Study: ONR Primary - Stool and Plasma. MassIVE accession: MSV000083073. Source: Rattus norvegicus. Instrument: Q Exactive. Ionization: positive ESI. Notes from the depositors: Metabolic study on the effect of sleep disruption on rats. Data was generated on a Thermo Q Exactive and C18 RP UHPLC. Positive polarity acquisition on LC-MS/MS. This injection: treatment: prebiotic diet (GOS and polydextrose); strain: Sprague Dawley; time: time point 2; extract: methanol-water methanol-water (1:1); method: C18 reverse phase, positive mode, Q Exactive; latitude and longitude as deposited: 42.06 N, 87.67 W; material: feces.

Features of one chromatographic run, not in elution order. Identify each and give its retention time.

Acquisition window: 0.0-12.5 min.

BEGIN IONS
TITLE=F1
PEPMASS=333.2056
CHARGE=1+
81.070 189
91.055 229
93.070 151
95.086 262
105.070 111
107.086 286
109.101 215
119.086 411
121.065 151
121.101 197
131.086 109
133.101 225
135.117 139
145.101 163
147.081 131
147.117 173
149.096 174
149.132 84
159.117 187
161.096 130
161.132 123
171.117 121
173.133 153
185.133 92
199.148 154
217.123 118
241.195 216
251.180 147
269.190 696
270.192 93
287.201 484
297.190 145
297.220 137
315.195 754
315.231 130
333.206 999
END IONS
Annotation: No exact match. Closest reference: a known compound, CC1(C(=O)O)CCCC2(C)C1CCC13CC(CCC21)C1(CO)OC31 ([M+H-H2O]+ 317.2111), shifted by +15.9949 (+O). That gives C20H29O4+. The scaffold is a hypothesis. Elutes at 4.4 min.
Annotated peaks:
333.206 = C20H29O4+ (precursor)
315.195 = C20H27O3+
287.201 = C19H27O2+
269.190 = C19H25O+
241.195 = C18H25+
199.148 = C15H19+
185.133 = C14H17+
173.133 = C13H17+
171.117 = C13H15+
161.096 = C11H13O+
159.117 = C12H15+
149.096 = C10H13O+
147.117 = C11H15+
147.081 = C10H11O+
145.101 = C11H13+
135.117 = C10H15+
133.101 = C10H13+
131.086 = C10H11+
121.101 = C9H13+
121.065 = C8H9O+
119.086 = C9H11+
109.101 = C8H13+
107.086 = C8H11+
105.070 = C8H9+
95.086 = C7H11+
93.070 = C7H9+
91.055 = C7H7+
81.070 = C6H9+

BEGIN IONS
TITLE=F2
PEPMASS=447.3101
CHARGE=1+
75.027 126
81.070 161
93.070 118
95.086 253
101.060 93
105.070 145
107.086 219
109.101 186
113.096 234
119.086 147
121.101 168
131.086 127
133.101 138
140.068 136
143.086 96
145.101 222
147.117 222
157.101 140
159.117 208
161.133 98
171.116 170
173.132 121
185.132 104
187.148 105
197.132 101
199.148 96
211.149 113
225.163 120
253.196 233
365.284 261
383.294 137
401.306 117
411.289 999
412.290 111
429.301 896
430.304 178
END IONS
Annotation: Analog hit: cholic acid | CC(CCC(=O)O)C1CCC2C3C(O)CC4CC(O)CCC4(C)C3CC(O)C12C | [M+H-H2O]+ | delta +56.0262 | +C3H4O. That gives C27H43O5+. Treat the relationship as a lead only. Elutes at 4.1 min.
Annotated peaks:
429.301 = C27H41O4+
411.289 = C27H39O3+
365.284 = C26H37O+
199.148 = C15H19+
187.148 = C14H19+
185.132 = C14H17+
173.132 = C13H17+
171.116 = C13H15+
161.133 = C12H17+
159.117 = C12H15+
157.101 = C12H13+
147.117 = C11H15+
145.101 = C11H13+
143.086 = C11H11+
133.101 = C10H13+
131.086 = C10H11+
121.101 = C9H13+
119.086 = C9H11+
109.101 = C8H13+
107.086 = C8H11+
105.070 = C8H9+
101.060 = C5H9O2+
95.086 = C7H11+
93.070 = C7H9+
81.070 = C6H9+

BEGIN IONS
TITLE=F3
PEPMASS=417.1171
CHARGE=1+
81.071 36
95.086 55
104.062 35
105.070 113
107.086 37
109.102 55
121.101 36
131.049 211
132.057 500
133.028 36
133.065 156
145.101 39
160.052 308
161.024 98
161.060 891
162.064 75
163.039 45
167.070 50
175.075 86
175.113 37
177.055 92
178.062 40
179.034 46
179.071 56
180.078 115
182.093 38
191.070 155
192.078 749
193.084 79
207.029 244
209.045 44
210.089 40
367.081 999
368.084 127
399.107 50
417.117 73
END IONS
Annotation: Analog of Cleomiscosin A (COc1cc(C2Oc3c(OC)cc4ccc(=O)oc4c3OC2CO)ccc1O); mass difference +30.0106, +CH2O. Ion C21H21O9+, neutral C21H20O9. Treat the relationship as a lead only. Elutes at 3.9 min.
Annotated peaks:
417.117 = C21H21O9+ (precursor)
399.107 = C21H19O8+
367.081 = C20H15O7+
209.045 = C10H9O5+
207.029 = C10H7O5+
192.078 = C11H12O3+•
191.070 = C11H11O3+
180.078 = C10H12O3+•
179.071 = C10H11O3+
179.034 = C9H7O4+
177.055 = C10H9O3+
175.075 = C11H11O2+
167.070 = C9H11O3+
163.039 = C9H7O3+
161.060 = C10H9O2+
161.024 = C9H5O3+
160.052 = C10H8O2+•
133.065 = C9H9O+
133.028 = C8H5O2+
132.057 = C9H8O+•
131.049 = C9H7O+
105.070 = C8H9+

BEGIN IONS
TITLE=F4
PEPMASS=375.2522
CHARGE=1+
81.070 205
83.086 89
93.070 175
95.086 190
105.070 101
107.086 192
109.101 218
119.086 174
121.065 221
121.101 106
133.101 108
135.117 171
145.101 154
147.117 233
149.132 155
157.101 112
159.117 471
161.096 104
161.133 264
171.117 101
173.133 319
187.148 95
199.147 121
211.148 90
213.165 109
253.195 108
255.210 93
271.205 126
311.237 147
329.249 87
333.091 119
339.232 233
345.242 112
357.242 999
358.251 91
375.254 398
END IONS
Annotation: Level 3: related to the [M+H-2H2O]+ ion of Muricholic acid, CC(CCC(=O)O)C1CCC2C3C(O)C(O)C4CC(O)CCC4(C)C3CCC12C, with +O -CH2 (+1.9793 Da). Ion formula C23H35O4+. The scaffold is a hypothesis. Elutes at 3.7 min.
Annotated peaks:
375.254 = C23H35O4+ (precursor)
357.242 = C23H33O3+
339.232 = C23H31O2+
213.165 = C16H21+
187.148 = C14H19+
173.133 = C13H17+
161.133 = C12H17+
161.096 = C11H13O+
159.117 = C12H15+
157.101 = C12H13+
149.132 = C11H17+
147.117 = C11H15+
145.101 = C11H13+
135.117 = C10H15+
133.101 = C10H13+
121.101 = C9H13+
121.065 = C8H9O+
119.086 = C9H11+
109.101 = C8H13+
107.086 = C8H11+
105.070 = C8H9+
95.086 = C7H11+
93.070 = C7H9+
83.086 = C6H11+
81.070 = C6H9+

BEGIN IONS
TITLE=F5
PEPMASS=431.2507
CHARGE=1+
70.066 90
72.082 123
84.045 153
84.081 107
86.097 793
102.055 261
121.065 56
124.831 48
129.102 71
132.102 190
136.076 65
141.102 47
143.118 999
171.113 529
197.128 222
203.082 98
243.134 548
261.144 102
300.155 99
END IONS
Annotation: Likely formula C19H34N4O7 ([M+H]+, ion C19H35N4O7+). Likely class: Polypeptides. (p = 0.98). Elutes at 3.0 min.
Annotated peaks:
300.155 = C13H22N3O5+
261.144 = C11H21N2O5+
243.134 = C11H19N2O4+
203.082 = C11H11N2O2+
197.128 = C10H17N2O2+
171.113 = C8H15N2O2+
143.118 = C7H15N2O+
141.102 = C7H13N2O+
136.076 = C8H10NO+
132.102 = C6H14NO2+
129.102 = C6H13N2O+
121.065 = C8H9O+
102.055 = C4H8NO2+
86.097 = C5H12N+
84.081 = C5H10N+
84.045 = C4H6NO+
72.082 = C4H10N+
70.066 = C4H8N+

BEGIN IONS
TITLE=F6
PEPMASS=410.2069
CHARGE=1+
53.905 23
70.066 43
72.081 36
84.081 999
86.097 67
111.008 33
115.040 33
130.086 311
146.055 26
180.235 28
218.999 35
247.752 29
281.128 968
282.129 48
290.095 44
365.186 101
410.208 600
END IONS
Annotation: Formula only (level 4): C23H27N3O4, [M+H]+. Elutes at 2.8 min.
Annotated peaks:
410.208 = C23H28N3O4+ (precursor)
365.186 = C22H25N2O3+
281.128 = C17H17N2O2+
130.086 = C6H12NO2+
86.097 = C5H12N+
84.081 = C5H10N+
70.066 = C4H8N+

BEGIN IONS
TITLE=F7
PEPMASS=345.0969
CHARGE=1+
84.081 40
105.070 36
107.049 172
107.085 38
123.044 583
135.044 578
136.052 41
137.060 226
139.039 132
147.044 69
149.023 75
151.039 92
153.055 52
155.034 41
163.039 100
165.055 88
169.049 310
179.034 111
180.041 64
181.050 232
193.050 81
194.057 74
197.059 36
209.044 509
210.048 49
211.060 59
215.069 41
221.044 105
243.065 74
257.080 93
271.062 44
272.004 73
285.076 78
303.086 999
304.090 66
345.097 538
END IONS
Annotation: The ion is C18H17O7+. (p = 0.99). Elutes at 3.1 min.
Annotated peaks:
345.097 = C18H17O7+ (precursor)
303.086 = C16H15O6+
285.076 = C16H13O5+
243.065 = C14H11O4+
221.044 = C11H9O5+
211.060 = C10H11O5+
209.044 = C10H9O5+
193.050 = C10H9O4+
181.050 = C9H9O4+
179.034 = C9H7O4+
169.049 = C8H9O4+
165.055 = C9H9O3+
163.039 = C9H7O3+
155.034 = C7H7O4+
153.055 = C8H9O3+
151.039 = C8H7O3+
149.023 = C8H5O3+
147.044 = C9H7O2+
139.039 = C7H7O3+
137.060 = C8H9O2+
135.044 = C8H7O2+
123.044 = C7H7O2+
107.049 = C7H7O+

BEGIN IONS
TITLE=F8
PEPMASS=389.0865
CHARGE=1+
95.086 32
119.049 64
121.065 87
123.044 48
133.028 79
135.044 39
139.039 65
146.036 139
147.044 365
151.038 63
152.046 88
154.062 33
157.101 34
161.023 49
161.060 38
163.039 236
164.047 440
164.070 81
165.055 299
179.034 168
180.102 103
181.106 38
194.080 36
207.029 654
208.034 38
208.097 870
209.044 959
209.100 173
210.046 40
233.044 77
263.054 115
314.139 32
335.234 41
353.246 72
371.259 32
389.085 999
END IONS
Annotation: Likely formula C19H16O9 ([M+H]+, ion C19H17O9+). Likely class: Coumarinolignans. (p = 0.96). Elutes at 3.1 min.
Candidates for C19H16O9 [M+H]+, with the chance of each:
COc1cc2ccc(=O)oc2c2c1OC(CO)C(c1cc(O)c(O)c(O)c1)O2 (in silico) (0.09)
COc1cc2ccc(=O)oc2c2c1OC(c1cc(O)c(O)c(O)c1)C(CO)O2 (in silico) (0.06)
other (0.85)
Annotated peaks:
389.085 = C19H17O9+ (precursor)
233.044 = C12H9O5+
209.044 = C10H9O5+
207.029 = C10H7O5+
179.034 = C9H7O4+
165.055 = C9H9O3+
164.047 = C9H8O3+•
163.039 = C9H7O3+
161.023 = C9H5O3+
151.038 = C8H7O3+
147.044 = C9H7O2+
146.036 = C9H6O2+•
139.039 = C7H7O3+
135.044 = C8H7O2+
133.028 = C8H5O2+
123.044 = C7H7O2+
121.065 = C8H9O+
119.049 = C8H7O+

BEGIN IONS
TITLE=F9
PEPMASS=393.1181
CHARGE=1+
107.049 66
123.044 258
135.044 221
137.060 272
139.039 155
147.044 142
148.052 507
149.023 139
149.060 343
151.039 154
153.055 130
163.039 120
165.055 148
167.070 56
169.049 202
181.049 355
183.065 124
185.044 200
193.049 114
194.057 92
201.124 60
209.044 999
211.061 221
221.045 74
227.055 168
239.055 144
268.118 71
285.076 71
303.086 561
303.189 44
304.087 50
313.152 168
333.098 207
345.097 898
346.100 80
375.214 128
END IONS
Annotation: Ion formula probably C19H21O9+. (p = 0.59). Elutes at 3.1 min.
Annotated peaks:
345.097 = C18H17O7+
333.098 = C17H17O7+
303.086 = C16H15O6+
285.076 = C16H13O5+
239.055 = C11H11O6+
227.055 = C10H11O6+
221.045 = C11H9O5+
211.061 = C10H11O5+
209.044 = C10H9O5+
193.049 = C10H9O4+
185.044 = C8H9O5+
183.065 = C9H11O4+
181.049 = C9H9O4+
169.049 = C8H9O4+
167.070 = C9H11O3+
165.055 = C9H9O3+
163.039 = C9H7O3+
153.055 = C8H9O3+
151.039 = C8H7O3+
149.060 = C9H9O2+
149.023 = C8H5O3+
148.052 = C9H8O2+•
147.044 = C9H7O2+
139.039 = C7H7O3+
137.060 = C8H9O2+
135.044 = C8H7O2+
123.044 = C7H7O2+
107.049 = C7H7O+

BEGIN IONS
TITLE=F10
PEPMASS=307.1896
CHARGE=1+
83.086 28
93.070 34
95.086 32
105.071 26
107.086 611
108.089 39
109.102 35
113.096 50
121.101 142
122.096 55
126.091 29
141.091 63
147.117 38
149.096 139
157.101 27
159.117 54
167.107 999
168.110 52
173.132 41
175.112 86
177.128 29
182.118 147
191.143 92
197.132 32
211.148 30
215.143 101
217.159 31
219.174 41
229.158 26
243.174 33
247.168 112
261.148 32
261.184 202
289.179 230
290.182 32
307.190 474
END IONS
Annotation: Ion formula probably C18H27O4+. (p = 0.80). Elutes at 3.7 min.
Annotated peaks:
307.190 = C18H27O4+ (precursor)
289.179 = C18H25O3+
261.184 = C17H25O2+
219.174 = C15H23O+
215.143 = C15H19O+
191.143 = C13H19O+
175.112 = C12H15O+
173.132 = C13H17+
167.107 = C10H15O2+
159.117 = C12H15+
149.096 = C10H13O+
141.091 = C8H13O2+
121.101 = C9H13+
113.096 = C7H13O+
107.086 = C8H11+

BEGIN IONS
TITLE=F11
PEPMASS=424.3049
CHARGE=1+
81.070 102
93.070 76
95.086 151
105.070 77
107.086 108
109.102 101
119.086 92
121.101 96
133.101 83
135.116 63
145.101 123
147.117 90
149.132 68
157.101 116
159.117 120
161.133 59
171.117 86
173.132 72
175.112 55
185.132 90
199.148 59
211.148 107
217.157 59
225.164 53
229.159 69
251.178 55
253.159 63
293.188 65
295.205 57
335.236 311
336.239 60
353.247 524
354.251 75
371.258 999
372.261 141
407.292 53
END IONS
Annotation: Formula C24H38O5, ion [M+NH4]+. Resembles 3-Dehydrocholic acid (CC(CCC(=O)O)C1CCC2C3C(O)CC4CC(=O)CCC4(C)C3CC(O)C12C) but not peak for peak; possibly an isomer. Elutes at 4.4 min.
Annotated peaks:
371.258 = C24H35O3+
353.247 = C24H33O2+
335.236 = C24H31O+
211.148 = C16H19+
199.148 = C15H19+
185.132 = C14H17+
173.132 = C13H17+
171.117 = C13H15+
159.117 = C12H15+
157.101 = C12H13+
147.117 = C11H15+
145.101 = C11H13+
133.101 = C10H13+
121.101 = C9H13+
119.086 = C9H11+
107.086 = C8H11+
105.070 = C8H9+
95.086 = C7H11+
93.070 = C7H9+
81.070 = C6H9+

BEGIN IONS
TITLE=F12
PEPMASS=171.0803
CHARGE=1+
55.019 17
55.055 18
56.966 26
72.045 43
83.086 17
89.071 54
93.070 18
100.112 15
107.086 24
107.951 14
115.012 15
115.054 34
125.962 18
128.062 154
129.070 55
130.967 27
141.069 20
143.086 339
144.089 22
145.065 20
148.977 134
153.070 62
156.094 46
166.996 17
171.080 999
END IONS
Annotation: The ion is C12H11O+. (p = 1.00). Elutes at 3.4 min.
Annotated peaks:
171.080 = C12H11O+ (precursor)
153.070 = C12H9+
145.065 = C10H9O+
143.086 = C11H11+
141.069 = C11H9+
129.070 = C10H9+
128.062 = C10H8+•
115.054 = C9H7+
55.055 = C4H7+
55.019 = C3H3O+

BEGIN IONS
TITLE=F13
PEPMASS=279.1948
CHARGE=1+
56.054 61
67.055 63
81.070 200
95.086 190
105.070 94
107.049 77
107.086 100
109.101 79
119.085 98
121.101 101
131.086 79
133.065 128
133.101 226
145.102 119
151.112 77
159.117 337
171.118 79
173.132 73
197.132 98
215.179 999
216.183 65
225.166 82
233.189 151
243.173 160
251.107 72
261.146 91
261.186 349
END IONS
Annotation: Level 3: related to the [M+H-H2O]+ ion of 12,15-dihydroxy-7-methyl-8-oxabicyclo[11.3.0]hexadeca-2,10-dien-9-one, CC1CCCC=CC2CC(O)CC2C(O)C=CC(=O)O1, with +CH4 (+16.0313 Da). That gives C17H27O3+. Treat the relationship as a lead only. Elutes at 3.9 min.
Annotated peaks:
261.186 = C17H25O2+
215.179 = C16H23+
173.132 = C13H17+
159.117 = C12H15+
151.112 = C10H15O+
145.102 = C11H13+
133.101 = C10H13+
133.065 = C9H9O+
131.086 = C10H11+
121.101 = C9H13+
119.085 = C9H11+
109.101 = C8H13+
107.086 = C8H11+
107.049 = C7H7O+
105.070 = C8H9+
95.086 = C7H11+
81.070 = C6H9+
67.055 = C5H7+

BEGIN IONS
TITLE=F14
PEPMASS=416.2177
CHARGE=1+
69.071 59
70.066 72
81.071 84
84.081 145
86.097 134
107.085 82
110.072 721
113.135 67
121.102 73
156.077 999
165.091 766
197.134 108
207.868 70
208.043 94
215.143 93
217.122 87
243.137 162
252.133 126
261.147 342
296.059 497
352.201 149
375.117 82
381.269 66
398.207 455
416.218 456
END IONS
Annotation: Likely formula C22H29N3O5 ([M+H]+, ion C22H30N3O5+). Likely class: Carboxylic acids and derivatives. (p = 0.96). Elutes at 3.2 min.
Candidates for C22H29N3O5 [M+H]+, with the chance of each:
Cc1c(C)c2c(c(C)c1O)CCC(C)(CCC(=O)NC(Cc1cnc[nH]1)C(=O)O)O2 (in silico) (0.21)
other (0.79)
Annotated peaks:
416.218 = C22H30N3O5+ (precursor)
398.207 = C22H28N3O4+
352.201 = C21H26N3O2+
261.147 = C14H19N3O2+•
243.137 = C16H19O2+
217.122 = C14H17O2+
215.143 = C15H19O+
165.091 = C10H13O2+
156.077 = C6H10N3O2+
121.102 = C9H13+
110.072 = C5H8N3+
107.085 = C8H11+
86.097 = C5H12N+
84.081 = C5H10N+
81.071 = C6H9+
70.066 = C4H8N+
69.071 = C5H9+

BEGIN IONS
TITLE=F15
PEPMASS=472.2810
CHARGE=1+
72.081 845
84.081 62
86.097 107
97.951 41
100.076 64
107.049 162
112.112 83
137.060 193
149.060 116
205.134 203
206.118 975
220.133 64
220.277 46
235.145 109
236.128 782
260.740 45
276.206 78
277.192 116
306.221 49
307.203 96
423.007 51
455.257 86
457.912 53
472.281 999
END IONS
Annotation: Likely formula C26H37N3O5 ([M+H]+, ion C26H38N3O5+). Likely class: Phenols. (p = 0.93). Elutes at 2.9 min.
Candidates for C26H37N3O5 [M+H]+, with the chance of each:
COc1cc(CCC(=O)NCCCN(CCCCN)C(=O)CCc2ccc(O)cc2)ccc1O (in silico) (0.12)
COc1cc(CCC(=O)N(CCCCN)CCCNC(=O)CCc2ccc(O)cc2)ccc1O (in silico) (0.05)
other (0.83)
Annotated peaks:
472.281 = C26H38N3O5+ (precursor)
307.203 = C17H27N2O3+
277.192 = C16H25N2O2+
236.128 = C13H18NO3+
235.145 = C13H19N2O2+
206.118 = C12H16NO2+
205.134 = C12H17N2O+
149.060 = C9H9O2+
137.060 = C8H9O2+
112.112 = C7H14N+
107.049 = C7H7O+
100.076 = C5H10NO+
86.097 = C5H12N+
84.081 = C5H10N+
72.081 = C4H10N+

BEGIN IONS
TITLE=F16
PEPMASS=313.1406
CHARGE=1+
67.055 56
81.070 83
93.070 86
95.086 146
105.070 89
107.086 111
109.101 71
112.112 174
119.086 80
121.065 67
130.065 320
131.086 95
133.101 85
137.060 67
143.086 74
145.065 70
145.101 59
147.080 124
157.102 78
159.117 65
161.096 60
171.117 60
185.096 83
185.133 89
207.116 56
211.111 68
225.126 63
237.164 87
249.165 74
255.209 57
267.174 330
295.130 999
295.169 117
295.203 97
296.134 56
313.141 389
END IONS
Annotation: The ion is C17H22NaO4+. This ion alone may not settle the call. (p = 0.92). Elutes at 4.2 min.
Annotated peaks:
313.141 = C17H22NaO4+ (precursor)
295.130 = C17H20NaO3+
225.126 = C14H18NaO+
185.133 = C14H17+
185.096 = C13H13O+
171.117 = C13H15+
161.096 = C11H13O+
159.117 = C12H15+
157.102 = C12H13+
147.080 = C10H11O+
145.101 = C11H13+
145.065 = C10H9O+
143.086 = C11H11+
137.060 = C8H9O2+
133.101 = C10H13+
131.086 = C10H11+
121.065 = C8H9O+
119.086 = C9H11+
109.101 = C8H13+
107.086 = C8H11+
105.070 = C8H9+
95.086 = C7H11+
93.070 = C7H9+
81.070 = C6H9+
67.055 = C5H7+

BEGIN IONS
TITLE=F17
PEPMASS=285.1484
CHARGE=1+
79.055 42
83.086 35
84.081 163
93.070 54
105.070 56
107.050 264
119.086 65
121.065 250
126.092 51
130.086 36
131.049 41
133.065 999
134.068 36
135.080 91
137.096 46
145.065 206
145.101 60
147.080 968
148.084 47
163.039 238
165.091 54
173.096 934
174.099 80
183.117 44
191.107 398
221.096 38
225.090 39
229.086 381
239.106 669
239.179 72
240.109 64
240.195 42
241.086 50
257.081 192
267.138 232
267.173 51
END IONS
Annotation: Formula only (level 4): ion C18H21O3+; adduct uncertain. Elutes at 3.2 min.
Annotated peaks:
267.138 = C18H19O2+
241.086 = C15H13O3+
239.106 = C16H15O2+
229.086 = C14H13O3+
191.107 = C12H15O2+
183.117 = C14H15+
173.096 = C12H13O+
165.091 = C10H13O2+
163.039 = C9H7O3+
147.080 = C10H11O+
145.101 = C11H13+
145.065 = C10H9O+
137.096 = C9H13O+
135.080 = C9H11O+
133.065 = C9H9O+
131.049 = C9H7O+
121.065 = C8H9O+
119.086 = C9H11+
107.050 = C7H7O+
105.070 = C8H9+
93.070 = C7H9+
79.055 = C6H7+
